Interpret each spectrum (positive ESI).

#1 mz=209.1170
67.0549|15 = C5H7+, 81.0705|38 = C6H9+, 83.0497|17 = C5H7O+, 93.0704|24 = C7H9+, 95.0495|17 = C6H7O+, 95.0860|30 = C7H11+, 99.0443|12 = C5H7O2+, 107.0858|21 = C8H11+, 109.1014|11 = C8H13+, 111.0444|44 = C6H7O2+ (loss of C6H10O), 111.0808|14 = C7H11O+ (loss of C5H6O2), 121.1016|13 = C9H13+ (loss of C3H4O3), 125.0597|14 = C7H9O2+ (loss of C5H8O), 131.0853|18 = C10H11+ (loss of C2H6O3), 135.1167|21 = C10H15+ (loss of C2H2O3), 145.1012|23, 149.0961|26 = C10H13O+ (loss of C2H4O2), 163.1117|47 = C11H15O+ (loss of CH2O2), 173.0963|19 = C12H13O+ (loss of 2 H2O), 181.1218|14, 191.1066|75 = C12H15O2+ (loss of H2O), 209.1169|100 = C12H17O3+ (precursor)
Annotation: Level 3: related to the [M+H-H2O]+ ion of 5-(6-Methyl-6-hydroxyheptyl)furan-2(5H)-one, CC(C)(O)CCCCCC1C=CC(=O)O1, with +O -H2 (+13.9793 Da). Ion formula C12H17O3+. The scaffold is a hypothesis. Eluted at 3.5 min.

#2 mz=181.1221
55.0186|19 = C3H3O+, 67.0550|26 = C5H7+, 79.0548|31 = C6H7+, 81.0705|22 = C6H9+, 83.0498|55, 91.0545|11 = C7H7+ (loss of C4H10O2), 93.0704|44 = C7H9+ (loss of C4H8O2), 95.0497|14 = C6H7O+ (loss of C5H10O), 97.0652|17 = C6H9O+ (loss of C5H8O), 107.0495|14 = C7H7O+ (loss of C4H10O), 107.0858|22 = C8H11+ (loss of C3H6O2), 111.0808|82 = C7H11O+ (loss of C4H6O), 119.0855|18 = C9H11+ (loss of C2H6O2), 120.0813|17, 121.1014|49 = C9H13+ (loss of C2H4O2), 135.0805|16, 135.1169|32 = C10H15+ (loss of CH2O2), 138.0912|11, 145.1011|19 = C11H13+ (loss of 2 H2O), 153.1267|13, 163.1116|59 = C11H15O+ (loss of H2O), 181.1224|100 = C11H17O2+ (precursor)
Annotation: [M+H]+ of C11H16O2. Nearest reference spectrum Dihydroactinidiolide, CC1(C)CCCC2(C)OC(=O)C=C12; the fit is partial, so an isomer is as likely. Compound class: Organoheterocyclic compounds / Benzofurans. Eluted at 3.5 min.

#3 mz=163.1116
67.0548|9 = C5H7+ (loss of C6H8O), 79.0548|12 = C6H7+ (loss of C5H8O), 81.0705|11 = C6H9+ (loss of C5H6O), 83.0496|4 = C5H7O+ (loss of C6H8), 91.0547|11 = C7H7+ (loss of C4H8O), 93.0704|24 = C7H9+ (loss of C4H6O), 95.0498|7 = C6H7O+ (loss of C5H8), 97.0652|4 = C6H9O+ (loss of C5H6), 105.0701|6 = C8H9+ (loss of C3H6O), 107.0494|9 = C7H7O+ (loss of C4H8), 107.0858|15 = C8H11+ (loss of C3H4O), 116.9661|4, 117.0699|9 = C9H9+ (loss of C2H6O), 119.0856|11 = C9H11+ (loss of C2H4O), 121.0649|10 = C8H9O+ (loss of C3H6), 121.1014|15 = C9H13+ (loss of C2H2O), 131.0492|5, 135.0808|6 = C9H11O+ (loss of C2H4), 135.1169|14 = C10H15+ (loss of CO), 139.9826|6, 145.1010|15 = C11H13+ (loss of H2O), 163.1116|100 = C11H15O+ (precursor)
Annotation: Ion formula C11H15O+; adduct and structure open. Eluted at 3.5 min.

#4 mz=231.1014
91.0547|4 = C7H7+, 93.0702|3 = C7H9+, 95.0858|3, 107.0495|51 = C7H7O+, 109.0651|6 = C7H9O+, 119.0858|4, 121.0649|57 = C8H9O+, 123.0449|3 = C7H7O2+, 125.0600|6 = C7H9O2+, 137.0597|100 = C8H9O2+ (loss of C6H6O), 138.0630|4, 145.1010|5, 147.1165|3, 159.1165|3, 171.1164|11, 172.1203|5, 175.1111|5, 185.1327|7, 203.1427|5, 213.1271|4, 213.1631|4, 231.1015|22 = C14H15O3+ (precursor)
Annotation: [M+H]+ of C14H14O3. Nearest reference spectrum Dihydroresveratrol, Oc1ccc(CCc2cc(O)cc(O)c2)cc1; the fit is partial, so an isomer is as likely. (Phenylpropanoids and polyketides > Stilbenes). Eluted at 3.5 min.

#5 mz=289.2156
81.0705|47 = C6H9+, 93.0704|40 = C7H9+, 95.0859|49 = C7H11+, 105.0702|32 = C8H9+, 107.0860|38 = C8H11+, 109.1015|24 = C8H13+, 119.0859|29 = C9H11+, 121.1016|33 = C9H13+, 131.0853|23 = C10H11+, 133.1013|35 = C10H13+, 145.1013|43 = C11H13+, 147.1167|75 = C11H15+, 149.1325|37 = C11H17+, 159.1169|29 = C12H15+, 173.1328|23 = C13H17+, 213.1639|33 = C16H21+ (loss of C3H8O2), 225.1631|26, 243.1752|26, 253.1953|43 = C19H25+ (loss of 2 H2O), 271.1695|23, 271.2053|83 = C19H27O+ (loss of H2O), 289.2159|100 = C19H29O2+ (precursor)
Annotation: Level 3: C19H28O2 | [M+H]+ | Dehydroepiandrosterone or isomer | CC12CCC3C(CC=C4CC(O)CCC43C)C1CCC2=O. Compound class: Lipids and lipid-like molecules > Steroids and steroid derivatives. Eluted at 3.6 min.

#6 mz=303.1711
55.0550|14 = C4H7+, 83.0861|32 = C6H11+, 107.0858|6 = C8H11+, 108.0811|31 = C7H10N+, 119.0857|6 = C9H11+, 124.0759|11 = C7H10NO+, 126.0915|51 = C7H12NO+, 133.1011|6 = C10H13+, 134.0965|6 = C9H12N+, 136.0757|35 = C8H10NO+, 147.1166|5 = C11H15+, 150.0913|100 = C9H12NO+, 151.0945|6, 159.1172|5 = C12H15+, 178.0862|50 = C10H12NO2+, 180.1019|48 = C10H14NO2+, 233.1641|8, 239.1790|6, 257.1906|11, 275.1749|24, 285.1557|5, 285.1852|7
Annotation: Ion formula C17H23N2O3+; adduct and structure open. Eluted at 3.6 min.

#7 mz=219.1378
81.0706|11 = C6H9+, 91.0545|6 = C7H7+, 93.0704|11 = C7H9+, 105.0700|16 = C8H9+, 107.0856|7 = C8H11+, 117.0699|14 = C9H9+, 119.0856|7 = C9H11+, 121.0651|6 = C8H9O+ (loss of C6H10O), 121.1012|6 = C9H13+ (loss of C5H6O2), 131.0857|14 = C10H11+ (loss of C4H8O2), 135.0804|8 = C9H11O+ (loss of C5H8O), 145.1012|9 = C11H13+ (loss of C3H6O2), 157.1011|21 = C12H13+ (loss of C2H6O2), 159.0802|9 = C11H11O+ (loss of C3H8O), 159.1167|100 = C12H15+ (loss of C2H4O2), 160.1200|6, 163.0761|10 = C10H11O2+ (loss of C4H8), 173.1328|30 = C13H17+ (loss of CH2O2), 183.1168|22 = C14H15+ (loss of 2 H2O), 191.1429|8 = C13H19O+ (loss of CO), 201.1272|28 = C14H17O+ (loss of H2O), 219.1378|98 = C14H19O2+ (precursor)
Annotation: Ion formula C14H19O2+; adduct and structure open. Eluted at 3.6 min.

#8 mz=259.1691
81.0704|47 = C6H9+, 91.0547|8 = C7H7+, 105.0703|16 = C8H9+, 119.0857|9 = C9H11+, 123.0446|8 = C7H7O2+, 131.0857|15 = C10H11+, 133.1012|10 = C10H13+, 143.0858|9 = C11H11+, 145.1013|14 = C11H13+, 147.1170|7 = C11H15+, 157.1012|30 = C12H13+, 171.1165|15 = C13H15+ (loss of C4H8O2), 183.0804|11, 185.1325|10 = C14H17+ (loss of C3H6O2), 186.1038|13 = C13H14O+•, 193.1232|12 = C12H17O2+ (loss of C5H6), 211.0758|17, 212.0829|38, 213.1279|7 = C15H17O+ (loss of C2H6O), 213.1637|100 = C16H21+ (loss of CH2O2), 214.1669|12, 259.1692|79 = C17H23O2+ (precursor)
Annotation: Ion formula C17H23O2+; adduct and structure open. Eluted at 3.6 min.

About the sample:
Source: Rattus norvegicus
Mass spectrometer: Q Exactive
Preparation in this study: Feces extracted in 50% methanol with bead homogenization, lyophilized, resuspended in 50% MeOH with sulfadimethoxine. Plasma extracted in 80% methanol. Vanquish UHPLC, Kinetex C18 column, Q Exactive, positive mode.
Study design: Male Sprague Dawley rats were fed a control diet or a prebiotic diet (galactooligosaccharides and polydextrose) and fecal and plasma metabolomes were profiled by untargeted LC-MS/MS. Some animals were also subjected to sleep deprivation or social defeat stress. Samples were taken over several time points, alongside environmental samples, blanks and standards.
Strain: Sprague Dawley
Method: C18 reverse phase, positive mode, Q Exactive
Extract: methanol-water methanol-water (1:1)
Time: time point 2
Latitude and longitude as deposited: 42.06 N, 87.67 W
Treatment: control diet
Material: feces
Data set: ONR Primary - Stool and Plasma
Tags: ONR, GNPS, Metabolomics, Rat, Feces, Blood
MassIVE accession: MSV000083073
